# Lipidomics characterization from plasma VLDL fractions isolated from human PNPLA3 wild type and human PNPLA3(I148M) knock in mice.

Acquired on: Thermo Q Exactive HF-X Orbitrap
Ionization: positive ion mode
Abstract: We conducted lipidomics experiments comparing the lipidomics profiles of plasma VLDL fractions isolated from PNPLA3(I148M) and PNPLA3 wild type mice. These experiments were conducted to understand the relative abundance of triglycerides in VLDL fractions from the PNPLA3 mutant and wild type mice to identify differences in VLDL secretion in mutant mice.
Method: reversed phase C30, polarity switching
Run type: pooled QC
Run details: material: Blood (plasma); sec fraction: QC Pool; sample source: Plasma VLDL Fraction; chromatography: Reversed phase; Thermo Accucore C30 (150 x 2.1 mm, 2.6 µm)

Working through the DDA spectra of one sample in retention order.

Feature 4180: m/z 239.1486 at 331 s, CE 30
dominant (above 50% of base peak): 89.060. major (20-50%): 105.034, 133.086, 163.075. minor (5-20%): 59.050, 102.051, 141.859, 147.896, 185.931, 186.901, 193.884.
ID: C10H23O6+; most likely C10H22O6 as [M+H]+. No structure assigned. (p = 0.97).
Structure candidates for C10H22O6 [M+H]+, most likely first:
pentaethylene glycol, OCCOCCOCCOCCOCCO, p=30%
none of these, p=70%
Fragment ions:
m/z 133.086 C6H13O3+ loss of C4H10O3
m/z 105.034 C7H5O+ loss of C3H18O5
m/z 89.060 C4H9O2+ loss of C6H14O4
m/z 59.050 C3H7O+ loss of C7H16O5

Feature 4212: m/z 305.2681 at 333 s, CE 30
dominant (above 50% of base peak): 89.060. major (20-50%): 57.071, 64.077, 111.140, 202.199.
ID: The ion is C17H37O4+. (p = 0.90).
Structure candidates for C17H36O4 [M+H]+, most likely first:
2-[2-(2-undecoxyethoxy)ethoxy]ethanol, CCCCCCCCCCCOCCOCCOCCO, p=26%
2-[2-[2-(8-methyldecoxy)ethoxy]ethoxy]ethanol, CCC(C)CCCCCCCOCCOCCOCCO, p=9%
2-[2-[2-(9-methyldecoxy)ethoxy]ethoxy]ethanol, CC(C)CCCCCCCCOCCOCCOCCO, p=7%
none of these, p=58%
Fragment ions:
m/z 57.071 C4H9+

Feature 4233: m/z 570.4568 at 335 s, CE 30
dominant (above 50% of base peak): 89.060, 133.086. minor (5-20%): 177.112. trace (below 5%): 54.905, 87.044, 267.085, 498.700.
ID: C29H64NO9+; most likely C29H60O9 as [M+NH4]+. No structure assigned. Likely class: Organooxygen compounds. (p = 0.95).
Structure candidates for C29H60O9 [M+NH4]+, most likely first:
CCCCCCCCCCCC(C)OCCOCCOCCOCCOCCOCCOCCOCCO, p=26%
CCCCCCCCCCCCCOCCOCCOCCOCCOCCOCCOCCOCCO, p=14%
CCCCCCCCCCC(CC)OCCOCCOCCOCCOCCOCCOCCOCCO (in silico), p=4%
CCCCCCC(CCCCCC)OCCOCCOCCOCCOCCOCCOCCOCCO (in silico), p=3%
none of these, p=53%
Fragment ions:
m/z 177.112 C8H17O4+
m/z 133.086 C6H13O3+
m/z 89.060 C4H9O2+
m/z 87.044 C4H7O2+

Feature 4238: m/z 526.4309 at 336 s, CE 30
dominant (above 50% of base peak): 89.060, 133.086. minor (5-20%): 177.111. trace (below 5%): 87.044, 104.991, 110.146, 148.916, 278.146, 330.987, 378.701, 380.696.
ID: C27H60NO8+; most likely C27H56O8 as [M+NH4]+. No structure assigned. Likely class: Organooxygen compounds. (p = 0.95).
Structure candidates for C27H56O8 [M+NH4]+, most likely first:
CCCCCCCCCCCCCOCCOCCOCCOCCOCCOCCOCCO, p=19%
CCCCCCCCCCCC(C)OCCOCCOCCOCCOCCOCCOCCO (in silico), p=10%
none of these, p=71%
Fragment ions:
m/z 87.044 C4H7O2+

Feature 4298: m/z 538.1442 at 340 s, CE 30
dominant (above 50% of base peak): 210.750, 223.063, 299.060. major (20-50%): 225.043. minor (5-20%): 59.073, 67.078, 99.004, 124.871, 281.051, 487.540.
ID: Not annotated.

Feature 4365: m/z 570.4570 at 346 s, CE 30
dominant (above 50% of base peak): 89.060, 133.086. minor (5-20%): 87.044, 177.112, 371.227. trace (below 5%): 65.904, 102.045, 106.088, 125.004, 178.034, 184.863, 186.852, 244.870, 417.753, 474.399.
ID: C29H64NO9+; most likely C29H60O9 as [M+NH4]+. No structure assigned. (p = 0.94).
Structure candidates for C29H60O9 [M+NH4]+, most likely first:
CCCCCCCCCCCC(C)OCCOCCOCCOCCOCCOCCOCCOCCO, p=26%
CCCCCCCCCCCCCOCCOCCOCCOCCOCCOCCOCCOCCO, p=14%
CCCCCCCCCCC(CC)OCCOCCOCCOCCOCCOCCOCCOCCO (in silico), p=4%
CCCCCCC(CCCCCC)OCCOCCOCCOCCOCCOCCOCCOCCO (in silico), p=3%
none of these, p=53%
Fragment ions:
m/z 177.112 C8H17O4+
m/z 133.086 C6H13O3+
m/z 89.060 C4H9O2+
m/z 87.044 C4H7O2+

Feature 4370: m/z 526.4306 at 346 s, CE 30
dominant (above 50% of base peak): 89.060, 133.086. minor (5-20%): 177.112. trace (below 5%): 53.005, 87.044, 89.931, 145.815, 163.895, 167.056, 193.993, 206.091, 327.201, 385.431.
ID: C27H60NO8+; most likely C27H56O8 as [M+NH4]+. No structure assigned. (p = 0.96).
Structure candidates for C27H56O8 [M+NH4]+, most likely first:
CCCCCCCCCCCCCOCCOCCOCCOCCOCCOCCOCCO, p=19%
CCCCCCCCCCCC(C)OCCOCCOCCOCCOCCOCCOCCO (in silico), p=10%
none of these, p=71%
Fragment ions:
m/z 87.044 C4H7O2+

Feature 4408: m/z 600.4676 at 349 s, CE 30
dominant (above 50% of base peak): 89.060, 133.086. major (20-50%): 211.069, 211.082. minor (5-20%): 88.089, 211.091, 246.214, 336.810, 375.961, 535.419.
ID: The ion is C30H66NO10+. (p = 0.99).
Fragment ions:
m/z 211.082 C7H15O7+
m/z 133.086 C6H13O3+
m/z 89.060 C4H9O2+

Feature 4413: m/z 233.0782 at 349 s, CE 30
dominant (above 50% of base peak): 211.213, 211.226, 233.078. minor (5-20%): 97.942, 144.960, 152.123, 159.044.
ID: No annotation.

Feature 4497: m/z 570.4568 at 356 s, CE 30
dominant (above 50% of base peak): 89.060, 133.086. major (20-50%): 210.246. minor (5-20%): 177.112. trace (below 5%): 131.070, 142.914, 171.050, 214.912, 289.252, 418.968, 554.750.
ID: C29H64NO9+; most likely C29H60O9 as [M+NH4]+. No structure assigned. Likely class: Organooxygen compounds. (p = 0.91).
Structure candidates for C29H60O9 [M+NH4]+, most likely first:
CCCCCCCCCCCC(C)OCCOCCOCCOCCOCCOCCOCCOCCO, p=26%
CCCCCCCCCCCCCOCCOCCOCCOCCOCCOCCOCCOCCO, p=14%
CCCCCCCCCCC(CC)OCCOCCOCCOCCOCCOCCOCCOCCO (in silico), p=4%
CCCCCCC(CCCCCC)OCCOCCOCCOCCOCCOCCOCCOCCO (in silico), p=3%
none of these, p=53%
Fragment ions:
m/z 177.112 C8H17O4+
m/z 133.086 C6H13O3+
m/z 89.060 C4H9O2+

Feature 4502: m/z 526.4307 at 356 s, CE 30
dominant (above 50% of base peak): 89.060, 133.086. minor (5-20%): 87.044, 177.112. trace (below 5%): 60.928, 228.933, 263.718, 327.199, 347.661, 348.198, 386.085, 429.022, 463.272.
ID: C27H60NO8+; most likely C27H56O8 as [M+NH4]+. No structure assigned. (p = 0.96).
Structure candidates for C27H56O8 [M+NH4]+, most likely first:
CCCCCCCCCCCCCOCCOCCOCCOCCOCCOCCOCCO, p=19%
CCCCCCCCCCCC(C)OCCOCCOCCOCCOCCOCCOCCO (in silico), p=10%
none of these, p=71%
Fragment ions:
m/z 87.044 C4H7O2+

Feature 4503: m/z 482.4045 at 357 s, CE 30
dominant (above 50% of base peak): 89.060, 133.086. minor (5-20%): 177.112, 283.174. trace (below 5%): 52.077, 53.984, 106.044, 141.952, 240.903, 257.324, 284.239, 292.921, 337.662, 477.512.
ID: C25H56NO7+; most likely C25H52O7 as [M+NH4]+. No structure assigned. (p = 0.91).
Structure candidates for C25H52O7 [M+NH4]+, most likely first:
CCCCCCCCCCCCCOCCOCCOCCOCCOCCOCCO, p=28%
CCCCCCCCCCCC(C)OCCOCCOCCOCCOCCOCCO (in silico), p=6%
none of these, p=66%

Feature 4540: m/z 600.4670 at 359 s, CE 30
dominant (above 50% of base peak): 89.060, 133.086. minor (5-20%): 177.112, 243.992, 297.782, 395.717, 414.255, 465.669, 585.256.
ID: [M+NH4]+ of C30H62O10: Polidocanol, CCCCCCCCCCCCOCCOCCOCCOCCOCCOCCOCCOCCOCCO, or an isomer much like it. Likely class: Organooxygen compounds. (p = 0.95).
Structure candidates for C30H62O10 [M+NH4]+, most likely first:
Polidocanol, CCCCCCCCCCCCOCCOCCOCCOCCOCCOCCOCCOCCOCCO, p=43%
none of these, p=57%
Fragment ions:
m/z 177.112 C8H17O4+
m/z 133.086 C6H13O3+
m/z 89.060 C4H9O2+

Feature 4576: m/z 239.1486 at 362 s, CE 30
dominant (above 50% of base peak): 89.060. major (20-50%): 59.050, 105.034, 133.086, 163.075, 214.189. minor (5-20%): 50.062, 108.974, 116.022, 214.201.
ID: C10H23O6+; most likely C10H22O6 as [M+H]+. No structure assigned. Likely class: Organooxygen compounds. (p = 0.96).
Structure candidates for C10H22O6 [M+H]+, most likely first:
pentaethylene glycol, OCCOCCOCCOCCOCCO, p=30%
none of these, p=70%
Fragment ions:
m/z 133.086 C6H13O3+ loss of C4H10O3
m/z 105.034 C7H5O+ loss of C3H18O5
m/z 89.060 C4H9O2+ loss of C6H14O4
m/z 59.050 C3H7O+ loss of C7H16O5

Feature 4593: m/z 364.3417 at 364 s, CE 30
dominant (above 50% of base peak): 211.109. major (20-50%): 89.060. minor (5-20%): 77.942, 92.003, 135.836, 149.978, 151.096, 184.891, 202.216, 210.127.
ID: No annotation.

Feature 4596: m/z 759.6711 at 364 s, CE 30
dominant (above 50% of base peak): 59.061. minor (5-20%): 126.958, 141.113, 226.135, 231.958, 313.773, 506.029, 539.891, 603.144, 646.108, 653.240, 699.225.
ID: No confident match or formula.

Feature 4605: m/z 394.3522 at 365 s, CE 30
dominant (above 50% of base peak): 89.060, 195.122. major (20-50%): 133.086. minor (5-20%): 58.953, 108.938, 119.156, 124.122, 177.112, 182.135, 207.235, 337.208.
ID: C21H48NO5+; most likely C21H44O5 as [M+NH4]+. No structure assigned. (p = 0.95).
Structure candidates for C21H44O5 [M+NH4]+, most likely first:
2-[2-[2-(2-tridecoxyethoxy)ethoxy]ethoxy]ethanol, CCCCCCCCCCCCCOCCOCCOCCOCCO, p=9%
2-[2-[2-(2-tridecan-7-yloxyethoxy)ethoxy]ethoxy]ethanol, CCCCCCC(CCCCCC)OCCOCCOCCOCCO, p=6%
CCCCCCCCCCCC(C)OCCOCCOCCOCCO (in silico), p=4%
none of these, p=81%
Fragment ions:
m/z 195.122 C8H19O5+ loss of C13H29N

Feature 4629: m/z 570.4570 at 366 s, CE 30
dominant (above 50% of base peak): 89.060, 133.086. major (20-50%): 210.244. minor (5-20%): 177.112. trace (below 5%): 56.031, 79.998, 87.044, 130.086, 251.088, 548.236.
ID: C29H64NO9+; most likely C29H60O9 as [M+NH4]+. No structure assigned. (p = 0.93).
Structure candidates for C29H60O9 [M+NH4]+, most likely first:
CCCCCCCCCCCC(C)OCCOCCOCCOCCOCCOCCOCCOCCO, p=26%
CCCCCCCCCCCCCOCCOCCOCCOCCOCCOCCOCCOCCO, p=14%
CCCCCCCCCCC(CC)OCCOCCOCCOCCOCCOCCOCCOCCO (in silico), p=4%
CCCCCCC(CCCCCC)OCCOCCOCCOCCOCCOCCOCCOCCO (in silico), p=3%
none of these, p=53%
Fragment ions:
m/z 177.112 C8H17O4+
m/z 133.086 C6H13O3+
m/z 89.060 C4H9O2+

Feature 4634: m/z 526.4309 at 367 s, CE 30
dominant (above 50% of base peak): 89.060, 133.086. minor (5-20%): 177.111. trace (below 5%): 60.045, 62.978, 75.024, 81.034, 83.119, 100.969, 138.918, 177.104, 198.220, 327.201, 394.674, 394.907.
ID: C27H60NO8+; most likely C27H56O8 as [M+NH4]+. No structure assigned. (p = 0.96).
Structure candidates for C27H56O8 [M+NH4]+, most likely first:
CCCCCCCCCCCCCOCCOCCOCCOCCOCCOCCOCCO, p=19%
CCCCCCCCCCCC(C)OCCOCCOCCOCCOCCOCCOCCO (in silico), p=10%
none of these, p=71%
Fragment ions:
m/z 327.201 C14H31O8+ loss of C13H29N

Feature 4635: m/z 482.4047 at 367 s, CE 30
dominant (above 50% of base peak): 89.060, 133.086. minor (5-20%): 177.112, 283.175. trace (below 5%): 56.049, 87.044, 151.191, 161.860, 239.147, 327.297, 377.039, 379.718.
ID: C25H56NO7+; most likely C25H52O7 as [M+NH4]+. No structure assigned. (p = 0.91).
Structure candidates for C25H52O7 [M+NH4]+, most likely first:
CCCCCCCCCCCCCOCCOCCOCCOCCOCCOCCO, p=28%
CCCCCCCCCCCC(C)OCCOCCOCCOCCOCCOCCO (in silico), p=6%
none of these, p=66%
Fragment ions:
m/z 283.175 C12H27O7+ loss of C13H29N

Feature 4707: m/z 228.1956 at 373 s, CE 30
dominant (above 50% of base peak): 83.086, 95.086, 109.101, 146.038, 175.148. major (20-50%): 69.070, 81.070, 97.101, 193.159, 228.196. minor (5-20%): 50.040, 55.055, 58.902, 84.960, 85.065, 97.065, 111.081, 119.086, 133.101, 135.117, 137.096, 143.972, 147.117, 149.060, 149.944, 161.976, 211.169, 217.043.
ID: The ion is C13H26NO2+. (p = 1.00).
Fragment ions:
m/z 228.196 precursor
m/z 211.169 C13H23O2+ loss of NH3
m/z 193.159 C13H21O+ loss of H2O + NH3
m/z 175.148 C13H19+ loss of 2 H2O + NH3
m/z 147.117 C11H15+ loss of C2H11NO2
m/z 135.117 C10H15+ loss of C3H11NO2
m/z 133.101 C10H13+ loss of C3H13NO2
m/z 119.086 C9H11+ loss of C4H15NO2
m/z 111.081 C7H11O+ loss of C6H15NO
m/z 109.101 C8H13+ loss of C5H13NO2
m/z 97.101 C7H13+ loss of C6H13NO2
m/z 97.065 C6H9O+ loss of C7H17NO
m/z 95.086 C7H11+ loss of C6H15NO2
m/z 85.065 C5H9O+ loss of C8H17NO
m/z 83.086 C6H11+ loss of C7H15NO2
m/z 81.070 C6H9+ loss of C7H17NO2
m/z 69.070 C5H9+ loss of C8H17NO2
m/z 55.055 C4H7+ loss of C9H19NO2

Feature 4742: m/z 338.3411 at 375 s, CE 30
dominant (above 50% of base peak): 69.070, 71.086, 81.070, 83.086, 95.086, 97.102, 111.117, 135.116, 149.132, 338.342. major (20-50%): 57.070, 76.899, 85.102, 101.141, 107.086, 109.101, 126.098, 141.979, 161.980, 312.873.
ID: The ion is C22H44NO+. (p = 1.00).
Fragment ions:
m/z 338.342 precursor
m/z 149.132 C11H17+ loss of C11H27NO
m/z 135.116 C10H15+
m/z 111.117 C8H15+
m/z 109.101 C8H13+
m/z 107.086 C8H11+
m/z 97.102 C7H13+
m/z 95.086 C7H11+
m/z 85.102 C6H13+
m/z 83.086 C6H11+
m/z 81.070 C6H9+
m/z 71.086 C5H11+
m/z 69.070 C5H9+
m/z 57.070 C4H9+
